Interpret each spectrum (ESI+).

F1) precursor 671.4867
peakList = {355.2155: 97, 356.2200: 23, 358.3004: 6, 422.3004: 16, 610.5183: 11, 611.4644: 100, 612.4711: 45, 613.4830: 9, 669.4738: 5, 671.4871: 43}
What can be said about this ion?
Ion C39H68NaO7+, likely [M+Na]+ of C39H68O7; structure open. Class: Fatty Acyls. (p = 0.92). RT 602 s.
Possible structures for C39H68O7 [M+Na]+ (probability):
  Uvaricin, CCCCCCCCCCC(OC(C)=O)C1CCC(C2CCC(C(O)CCCCCCCCCCCCC3=CC(C)OC3=O)O2)O1: 0.42
  CCCCCCCCCCC(O)C1CCC(C2CCC(C(CCCCCCCCCCCCC3=CC(C)OC3=O)OC(C)=O)O2)O1: 0.09
  not listed: 0.49
Peaks:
  671.4871 = precursor
  613.4830 = C39H65O5+ loss of H3NaO2
  612.4711 = C37H65NaO5+•
  611.4644 = C37H64NaO5+ loss of C2H4O2

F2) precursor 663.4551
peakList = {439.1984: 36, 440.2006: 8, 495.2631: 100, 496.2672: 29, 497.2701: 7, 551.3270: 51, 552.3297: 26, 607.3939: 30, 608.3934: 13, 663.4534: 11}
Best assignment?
[M+H]+, C42H63O4P, CC(C)(C)c1ccc(OP(=O)(Oc2ccc(C(C)(C)C)cc2C(C)(C)C)Oc2ccc(C(C)(C)C)cc2C(C)(C)C)c(C(C)(C)C)c1, Tris(2,4-di-tert-butylphenyl)phosphate [level 2]. Class: Organic acids and derivatives / Organic phosphoric acids and derivatives. RT 663 s.
Peaks:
  663.4534 = precursor
  551.3270 = C34H48O4P+

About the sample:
Sample origin: Sarcophyton glaucum
Mass spectrometer: maXis
This injection: extract: dichloromethane-methanol (1:1); setting: Short Drop-Off; method: C18 reverse phase, ESI positive, maXis; latitude and longitude as deposited: 7.27 N, 134.53 E; strain: S. glaucum clade F; material: soft coral crude extract
Data set: Sarcophyton coral samples from Palau
Accession: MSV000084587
